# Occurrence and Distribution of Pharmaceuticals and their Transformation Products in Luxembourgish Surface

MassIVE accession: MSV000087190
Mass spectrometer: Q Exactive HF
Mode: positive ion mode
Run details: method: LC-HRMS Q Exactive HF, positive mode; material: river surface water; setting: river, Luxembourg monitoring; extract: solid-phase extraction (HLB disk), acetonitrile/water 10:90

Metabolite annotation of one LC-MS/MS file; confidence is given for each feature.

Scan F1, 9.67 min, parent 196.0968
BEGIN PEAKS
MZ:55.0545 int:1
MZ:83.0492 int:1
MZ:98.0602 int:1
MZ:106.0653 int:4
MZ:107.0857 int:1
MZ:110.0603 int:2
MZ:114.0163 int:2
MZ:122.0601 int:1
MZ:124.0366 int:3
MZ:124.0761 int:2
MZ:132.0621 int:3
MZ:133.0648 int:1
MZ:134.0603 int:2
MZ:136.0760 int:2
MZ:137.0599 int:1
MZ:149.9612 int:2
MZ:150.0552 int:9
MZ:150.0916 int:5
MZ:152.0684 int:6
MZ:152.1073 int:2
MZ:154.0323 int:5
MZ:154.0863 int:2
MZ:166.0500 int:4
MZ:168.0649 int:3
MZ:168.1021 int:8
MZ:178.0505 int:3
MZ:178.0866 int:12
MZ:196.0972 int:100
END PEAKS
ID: Composition C10H14NO3+; not identified further.
Assigned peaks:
  m/z 196.0972 precursor
  m/z 178.0866 C10H12NO2+ (H2O lost)
  m/z 168.1021 C9H14NO2+ (CO lost)
  m/z 168.0649 C8H10NO3+ (C2H4 lost)
  m/z 166.0500 C8H8NO3+ (C2H6 lost)
  m/z 154.0863 C8H12NO2+ (C2H2O lost)
  m/z 152.1073 C9H14NO+ (CO2 lost)
  m/z 150.0916 C9H12NO+ (CH2O2 lost)
  m/z 150.0552 C8H8NO2+ (C2H6O lost)
  m/z 137.0599 C8H9O2+ (C2H5NO lost)
  m/z 136.0760 C8H10NO+ (C2H4O2 lost)
  m/z 134.0603 C8H8NO+ (C2H6O2 lost)
  m/z 124.0761 C7H10NO+ (C3H4O2 lost)
  m/z 122.0601 C7H8NO+ (C3H6O2 lost)
  m/z 110.0603 C6H8NO+ (C4H6O2 lost)
  m/z 107.0857 C8H11+ (C2H3NO3 lost)
  m/z 106.0653 C7H8N+ (C3H6O3 lost)
  m/z 98.0602 C5H8NO+ (C5H6O2 lost)
  m/z 83.0492 C5H7O+ (C5H7NO2 lost)
  m/z 55.0545 C4H7+ (C6H7NO3 lost)
Structure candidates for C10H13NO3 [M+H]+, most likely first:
  8a-hydroxy-4,7-dimethyl-2,3-dihydro-1,4-benzoxazin-6-one, CC1=CC2(O)OCCN(C)C2=CC1=O, p=0.10
  Luteoethanone B, COC1=CC(C(C)=O)=CN(C)C12CO2, p=0.05
  not listed, p=0.85

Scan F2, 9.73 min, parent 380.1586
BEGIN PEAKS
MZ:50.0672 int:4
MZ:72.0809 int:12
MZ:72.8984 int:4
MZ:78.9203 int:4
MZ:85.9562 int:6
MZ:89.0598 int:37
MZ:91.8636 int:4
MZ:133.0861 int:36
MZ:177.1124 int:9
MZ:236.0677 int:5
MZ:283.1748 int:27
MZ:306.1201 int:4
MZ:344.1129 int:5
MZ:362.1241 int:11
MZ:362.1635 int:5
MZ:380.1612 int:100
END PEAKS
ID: Composition C12H30NO10S+; not identified further.
Assigned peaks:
  m/z 380.1612 precursor
  m/z 283.1748 C12H27O7+ (H3NO3S lost)
  m/z 177.1124 C8H17O4+
  m/z 133.0861 C6H13O3+
  m/z 89.0598 C4H9O2+

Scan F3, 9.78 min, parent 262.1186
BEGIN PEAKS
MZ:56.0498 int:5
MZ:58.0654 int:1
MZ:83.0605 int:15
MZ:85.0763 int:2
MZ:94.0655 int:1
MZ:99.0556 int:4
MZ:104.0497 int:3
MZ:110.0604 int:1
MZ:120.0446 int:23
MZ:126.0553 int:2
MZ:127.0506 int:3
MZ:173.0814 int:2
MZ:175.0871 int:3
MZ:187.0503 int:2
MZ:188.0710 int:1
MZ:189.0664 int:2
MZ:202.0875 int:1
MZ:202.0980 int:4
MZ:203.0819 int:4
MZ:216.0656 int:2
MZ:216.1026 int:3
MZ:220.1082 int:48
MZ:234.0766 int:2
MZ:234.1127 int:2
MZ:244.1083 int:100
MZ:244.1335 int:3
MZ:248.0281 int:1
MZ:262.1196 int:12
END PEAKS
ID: Likely formula C13H15N3O3 ([M+H]+, ion C13H16N3O3+).
Assigned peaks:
  m/z 262.1196 precursor
  m/z 244.1083 C13H14N3O2+ (H2O lost)
  m/z 220.1082 C11H14N3O2+ (C2H2O lost)
  m/z 120.0446 C7H6NO+ (C6H10N2O2 lost)
  m/z 83.0605 C4H7N2+ (C9H9NO3 lost)
  m/z 56.0498 C3H6N+
Structure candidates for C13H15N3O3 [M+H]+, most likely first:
  CC(=O)Nc1c(C)n(C)n(-c2cccc(O)c2)c1=O (in silico), p=0.12
  CC(=O)Nc1c(C)n(C)n(-c2ccccc2O)c1=O (in silico), p=0.05
  not listed, p=0.83

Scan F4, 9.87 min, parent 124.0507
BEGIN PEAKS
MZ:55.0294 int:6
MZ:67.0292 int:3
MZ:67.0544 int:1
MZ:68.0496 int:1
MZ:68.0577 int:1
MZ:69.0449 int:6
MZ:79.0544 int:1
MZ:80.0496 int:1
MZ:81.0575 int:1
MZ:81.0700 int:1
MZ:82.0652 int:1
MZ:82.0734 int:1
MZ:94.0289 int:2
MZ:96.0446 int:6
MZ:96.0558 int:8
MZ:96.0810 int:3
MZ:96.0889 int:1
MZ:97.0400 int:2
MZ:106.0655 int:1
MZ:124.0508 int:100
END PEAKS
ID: Composition C5H6N3O+; not identified further.
Assigned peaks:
  m/z 124.0508 precursor
  m/z 97.0400 C4H5N2O+ (HCN lost)
  m/z 96.0558 C4H6N3+ (CO lost)
  m/z 69.0449 C3H5N2+ (C2HNO lost)
  m/z 68.0496 C4H6N+ (CN2O lost)
  m/z 67.0292 C3H3N2+ (C2H3NO lost)
  m/z 55.0294 C2H3N2+ (C3H3NO lost)

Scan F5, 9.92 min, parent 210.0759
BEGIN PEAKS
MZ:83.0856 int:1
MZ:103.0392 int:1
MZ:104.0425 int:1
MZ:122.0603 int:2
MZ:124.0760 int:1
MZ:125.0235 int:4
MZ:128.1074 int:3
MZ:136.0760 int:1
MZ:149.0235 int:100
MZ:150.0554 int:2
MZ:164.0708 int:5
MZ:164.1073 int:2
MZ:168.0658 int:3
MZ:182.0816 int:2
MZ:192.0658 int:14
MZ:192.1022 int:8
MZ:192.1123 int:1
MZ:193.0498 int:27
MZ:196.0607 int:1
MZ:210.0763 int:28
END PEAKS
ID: Composition C10H12NO4+; not identified further.
Assigned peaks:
  m/z 210.0763 precursor
  m/z 193.0498 C10H9O4+ (NH3 lost)
  m/z 192.0658 C10H10NO3+ (H2O lost)
  m/z 164.0708 C9H10NO2+ (CH2O2 lost)
  m/z 149.0235 C8H5O3+ (C2H7NO lost)

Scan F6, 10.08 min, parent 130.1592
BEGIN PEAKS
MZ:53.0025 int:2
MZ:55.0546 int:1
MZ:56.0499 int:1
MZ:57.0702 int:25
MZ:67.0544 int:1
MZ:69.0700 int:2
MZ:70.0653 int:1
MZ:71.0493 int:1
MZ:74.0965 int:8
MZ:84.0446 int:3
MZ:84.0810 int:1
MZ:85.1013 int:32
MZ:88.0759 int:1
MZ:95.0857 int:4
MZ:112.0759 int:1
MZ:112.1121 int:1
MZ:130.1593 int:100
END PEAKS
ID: Composition C8H20N+; not identified further.
Assigned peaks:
  m/z 130.1593 precursor
  m/z 85.1013 C6H13+ (C2H7N lost)
  m/z 74.0965 C4H12N+ (C4H8 lost)
  m/z 69.0700 C5H9+ (C3H11N lost)
  m/z 57.0702 C4H9+ (C4H11N lost)

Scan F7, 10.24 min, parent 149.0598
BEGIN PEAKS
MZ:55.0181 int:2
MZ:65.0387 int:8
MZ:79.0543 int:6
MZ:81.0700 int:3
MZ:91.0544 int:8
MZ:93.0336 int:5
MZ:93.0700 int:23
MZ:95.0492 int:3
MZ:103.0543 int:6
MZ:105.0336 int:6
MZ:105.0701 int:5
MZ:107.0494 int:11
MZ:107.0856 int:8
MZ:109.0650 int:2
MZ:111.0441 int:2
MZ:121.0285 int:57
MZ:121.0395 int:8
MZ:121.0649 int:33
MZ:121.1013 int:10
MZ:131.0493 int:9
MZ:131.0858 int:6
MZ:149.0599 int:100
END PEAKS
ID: Composition C9H9O2+; not identified further.
Assigned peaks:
  m/z 149.0599 precursor
  m/z 131.0493 C9H7O+ (H2O lost)
  m/z 121.0649 C8H9O+ (CO lost)
  m/z 121.0285 C7H5O2+ (C2H4 lost)
  m/z 111.0441 C6H7O2+ (C3H2 lost)
  m/z 107.0494 C7H7O+ (C2H2O lost)
  m/z 105.0701 C8H9+ (CO2 lost)
  m/z 105.0336 C7H5O+ (C2H4O lost)
  m/z 103.0543 C8H7+ (CH2O2 lost)
  m/z 95.0492 C6H7O+ (C3H2O lost)
  m/z 93.0700 C7H9+ (C2O2 lost)
  m/z 93.0336 C6H5O+ (C3H4O lost)
  m/z 91.0544 C7H7+ (C2H2O2 lost)
  m/z 79.0543 C6H7+ (C3H2O2 lost)
  m/z 65.0387 C5H5+ (C4H4O2 lost)

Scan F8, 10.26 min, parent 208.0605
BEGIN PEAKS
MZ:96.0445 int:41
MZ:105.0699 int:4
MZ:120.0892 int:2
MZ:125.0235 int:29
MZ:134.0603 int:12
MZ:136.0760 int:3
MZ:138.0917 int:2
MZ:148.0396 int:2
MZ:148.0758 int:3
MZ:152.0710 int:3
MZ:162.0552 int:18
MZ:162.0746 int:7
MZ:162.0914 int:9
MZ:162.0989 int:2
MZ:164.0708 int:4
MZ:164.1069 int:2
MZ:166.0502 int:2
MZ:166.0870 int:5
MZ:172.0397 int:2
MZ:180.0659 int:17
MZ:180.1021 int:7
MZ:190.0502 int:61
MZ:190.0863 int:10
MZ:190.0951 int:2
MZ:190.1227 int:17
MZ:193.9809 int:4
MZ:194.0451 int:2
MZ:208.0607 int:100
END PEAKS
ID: Composition C10H10NO4+; not identified further.
Assigned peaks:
  m/z 208.0607 precursor
  m/z 190.0502 C10H8NO3+ (H2O lost)
  m/z 180.0659 C9H10NO3+ (CO lost)
  m/z 164.0708 C9H10NO2+ (CO2 lost)
  m/z 162.0552 C9H8NO2+ (CH2O2 lost)
  m/z 152.0710 C8H10NO2+ (C2O2 lost)
  m/z 136.0760 C8H10NO+ (C2O3 lost)
  m/z 134.0603 C8H8NO+ (C2H2O3 lost)
  m/z 125.0235 C6H5O3+ (C4H5NO lost)
  m/z 105.0699 C8H9+ (C2HNO4 lost)
  m/z 96.0445 C5H6NO+ (C5H4O3 lost)
